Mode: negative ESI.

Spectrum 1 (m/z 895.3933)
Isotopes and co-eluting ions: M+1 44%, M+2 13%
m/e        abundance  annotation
95.014     4
113.024    100        C5H5O3-
114.027    2
131.035    4
157.014    5          C6H5O5-
175.024    5          C6H7O6-
325.075    2
367.086    4
439.320    9          C29H43O3-
501.320    5          C30H45O6-
641.329    2
809.392    9          C41H61O16- loss of C3H2O3
851.403    62         C43H63O17- loss of CO2
852.406    15
ID: Likely formula C44H64O19 ([M-H]-, ion C44H63O19-). RT 327 s. Collision energy 30.

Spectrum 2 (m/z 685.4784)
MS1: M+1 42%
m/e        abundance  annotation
110.985    5          CH4O4P-
167.011    4
255.232    37         C16H31O2-
256.235    3
279.232    100        C18H31O2-
280.235    10
281.247    7          C18H33O2-
423.250    5          C20H40O7P-
449.265    5          C22H42O7P-
685.479    21         C38H70O8P- (precursor)
ID: Likely formula C38H71O8P ([M-H]-, ion C38H70O8P-). RT 329 s. Collision energy 30.
Candidates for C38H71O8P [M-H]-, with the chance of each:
CCCCCC=CCC=CCCCCCCCC(=O)OCC(COP(=O)(O)OC)OC(=O)CCCCCCCCCCCCCCC (in silico) (13%)
CCCCCCC=CCCCCCCCC(=O)OCC(COP(=O)(O)OC)OC(=O)CCCCCCCC=CCCCCCCCC (11%)
CCCCCCCC=CCCCCCCCC(=O)OCC(COP(=O)(O)OC)OC(=O)CCCCCCCC=CCCCCCCC (4%)
other (72%)

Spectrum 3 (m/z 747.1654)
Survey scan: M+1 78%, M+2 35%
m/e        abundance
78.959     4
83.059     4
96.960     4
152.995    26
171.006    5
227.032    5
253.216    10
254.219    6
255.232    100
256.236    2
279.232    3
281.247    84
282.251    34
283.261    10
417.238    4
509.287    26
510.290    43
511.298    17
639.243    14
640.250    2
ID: No confident match or formula. RT 328 s. Collision energy 30.

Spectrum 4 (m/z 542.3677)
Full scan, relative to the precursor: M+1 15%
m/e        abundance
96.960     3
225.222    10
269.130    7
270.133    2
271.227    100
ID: No confident match or formula. RT 324 s. Collision energy 30.

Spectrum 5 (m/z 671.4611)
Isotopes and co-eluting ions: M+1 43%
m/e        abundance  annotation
78.959     23         O3P-
96.960     9
96.969     4
152.995    48         C3H6O5P-
255.232    100        C16H31O2-
256.235    14
277.215    2
279.232    36         C18H31O2-
280.236    3
391.224    26         C19H36O6P-
392.227    4
409.234    11         C19H38O7P-
415.224    6          C21H36O6P-
435.250    2
671.464    23         C37H68O8P- (precursor)
ID: Fragments are those of a phosphatidic acid. Mass fits PA 16:0_18:2, C37H69O8P, as [M-H]-. RT 325 s. Collision energy 30.

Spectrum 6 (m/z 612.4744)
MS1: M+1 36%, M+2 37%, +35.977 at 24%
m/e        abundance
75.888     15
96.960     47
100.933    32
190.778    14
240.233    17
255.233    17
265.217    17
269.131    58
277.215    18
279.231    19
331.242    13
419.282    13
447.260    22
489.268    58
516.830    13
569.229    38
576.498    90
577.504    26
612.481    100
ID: No annotation. RT 325 s. Collision energy 30.

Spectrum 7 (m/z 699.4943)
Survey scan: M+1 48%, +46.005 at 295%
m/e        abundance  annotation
78.959     7          O3P-
100.933    3
110.985    5          CH4O4P-
152.995    11         C3H6O5P-
167.011    3
255.232    4
269.248    33         C17H33O2-
270.250    3
279.232    100        C18H31O2-
280.235    12
281.247    12         C18H33O2-
282.251    3
283.263    13         C18H35O2-
293.247    5          C19H33O2-
417.239    2
419.255    4          C21H40O6P-
437.266    5          C21H42O7P-
699.500    22         C39H72O8P- (precursor)
ID: phosphatidic acid; PA 36:2; C39H73O8P; [M-H]-. RT 329 s. Collision energy 30.

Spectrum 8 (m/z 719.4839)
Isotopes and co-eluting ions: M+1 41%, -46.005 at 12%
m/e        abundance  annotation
78.959     3
96.960     5
113.024    3
152.995    21         C3H6O5P-
171.006    3
227.032    7          C6H12O7P-
253.216    18         C16H29O2-
255.232    100        C16H31O2-
256.235    9
391.225    2
439.320    2
483.271    82         C22H44O9P-
484.274    11
687.302    2
719.488    40         C38H72O10P- (precursor)
ID: [M-H]- of PG 16:0_16:1, C38H73O10P (rule-based lipid annotation). Double-bond positions are not determined. RT 324 s. Collision energy 30.

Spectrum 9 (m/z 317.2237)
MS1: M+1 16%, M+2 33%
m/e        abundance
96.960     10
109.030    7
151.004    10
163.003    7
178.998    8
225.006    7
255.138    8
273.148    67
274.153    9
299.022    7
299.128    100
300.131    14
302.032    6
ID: Not annotated. RT 324 s. Collision energy 30.

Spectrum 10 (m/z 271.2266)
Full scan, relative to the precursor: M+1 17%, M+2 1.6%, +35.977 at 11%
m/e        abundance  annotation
62.964     1
225.221    45         C15H29O- loss of CH2O2
226.225    5
253.216    1
271.227    100        C16H31O3- (precursor)
ID: Ion formula C16H31O3-; adduct and structure open. RT 327 s. Collision energy 30.

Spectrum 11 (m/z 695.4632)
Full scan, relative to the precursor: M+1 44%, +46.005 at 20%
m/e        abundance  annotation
78.959     21         O3P-
96.969     4
116.928    2
152.995    40         C3H6O5P-
277.216    8          C18H29O2-
278.219    4
279.232    100        C18H31O2-
280.235    14
281.247    5          C18H33O2-
325.183    5
415.224    24         C21H36O6P-
416.227    3
433.234    10         C21H38O7P-
695.467    19         C39H68O8P- (precursor)
ID: Head-group and chain ions give phosphatidic acid: PA 18:2_18:2, C39H69O8P, [M-H]-. Double-bond positions are not determined. RT 325 s. Collision energy 30.

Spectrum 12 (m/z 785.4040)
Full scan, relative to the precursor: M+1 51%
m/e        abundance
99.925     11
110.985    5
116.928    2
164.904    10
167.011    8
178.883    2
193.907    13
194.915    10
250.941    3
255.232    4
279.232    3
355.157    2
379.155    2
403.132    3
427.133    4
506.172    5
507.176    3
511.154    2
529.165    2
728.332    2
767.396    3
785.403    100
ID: Unassigned. RT 325 s. Collision energy 30.

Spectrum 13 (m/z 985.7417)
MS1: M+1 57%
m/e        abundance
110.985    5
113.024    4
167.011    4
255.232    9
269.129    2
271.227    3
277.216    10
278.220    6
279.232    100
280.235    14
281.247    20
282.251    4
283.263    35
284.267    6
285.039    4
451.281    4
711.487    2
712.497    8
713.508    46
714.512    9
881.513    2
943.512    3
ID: No annotation. RT 323 s. Collision energy 30.

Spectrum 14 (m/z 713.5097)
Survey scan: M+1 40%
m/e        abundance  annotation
78.959     2
110.985    6          CH4O4P-
167.011    4          C4H8O5P-
277.216    5
278.220    5
279.232    100        C18H31O2-
280.235    12
281.247    15         C18H33O2-
282.251    4
283.263    38         C18H35O2-
284.266    6
451.281    4
713.510    15         C40H74O8P- (precursor)
ID: [M-H]- of *OCC(COP(=O)(O)OC)O* with * = 2 chains, 36:2 in total, C40H75O8P; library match, given at the level the spectrum supports. Sum composition; the individual chains are not resolved. May be an in-source fragment of scan 13. RT 327 s. Collision energy 30.

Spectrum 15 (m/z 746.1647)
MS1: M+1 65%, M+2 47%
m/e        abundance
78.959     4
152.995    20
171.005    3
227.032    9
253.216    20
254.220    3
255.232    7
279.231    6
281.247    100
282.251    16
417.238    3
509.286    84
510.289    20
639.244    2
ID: Not annotated. RT 328 s. Collision energy 30.

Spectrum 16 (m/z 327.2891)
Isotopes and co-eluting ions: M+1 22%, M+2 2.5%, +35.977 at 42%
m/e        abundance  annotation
59.014     100        C2H3O2-
60.017     3
327.289    50         C20H39O3- (precursor)
ID: Likely formula C20H40O3 ([M-H]-, ion C20H39O3-). RT 326 s. Collision energy 30.

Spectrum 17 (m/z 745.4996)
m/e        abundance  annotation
78.959     3
152.995    20         C3H6O5P-
171.005    3
227.031    7          C6H12O7P-
253.216    19         C16H29O2-
255.232    4
279.232    6          C18H31O2-
281.247    100        C18H33O2-
282.251    9
509.286    89         C24H46O9P-
510.290    11
745.500    50         C40H74O10P- (precursor)
ID: Ion formula C40H74O10P-; adduct and structure open. RT 329 s. Collision energy 30.

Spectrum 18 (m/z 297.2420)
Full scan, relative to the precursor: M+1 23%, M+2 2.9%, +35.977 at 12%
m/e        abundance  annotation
251.237    32         C17H31O- loss of CH2O2
252.241    4
253.253    1
279.232    1
297.242    100        C18H33O3- (precursor)
ID: Ion formula C18H33O3-; adduct and structure open. RT 324 s. Collision energy 30.

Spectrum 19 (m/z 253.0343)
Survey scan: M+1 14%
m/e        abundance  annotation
59.014     100        C2H3O2-
87.008     40         C3H3O3-
103.003    49         C3H3O4-
116.928    2
120.960    6
121.029    70         C7H5O2-
122.033    2
122.956    4
130.998    21         C4H3O5-
208.953    3
209.155    2
234.934    3
ID: Ion formula C11H9O7-; adduct and structure open. RT 325 s. Collision energy 30.

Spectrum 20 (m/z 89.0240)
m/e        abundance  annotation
41.003     2          C2HO- loss of CH4O2
43.019     18         C2H3O- loss of CH2O2
60.993     3          CHO3- loss of C2H4
71.014     1          C3H3O2- loss of H2O
87.009     1
89.024     100        C3H5O3- (precursor)
ID: Ion formula C3H5O3-; adduct and structure open. RT 323 s. Collision energy 30.

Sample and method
Organism or sample type: Medicago sativa (alfalfa silage)
MS platform: Thermo Orbitrap Exploris 120
Treatment: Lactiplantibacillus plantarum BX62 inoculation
Method: negative mode
Material: alfalfa silage
Sample metadata: sample source: BX62 Silage; factor: BX62 inoculation; chromatography: Reversed phase; Phenomenex Kinetex HILIC (50 x 2.1 mm, 2.6 μm)
Data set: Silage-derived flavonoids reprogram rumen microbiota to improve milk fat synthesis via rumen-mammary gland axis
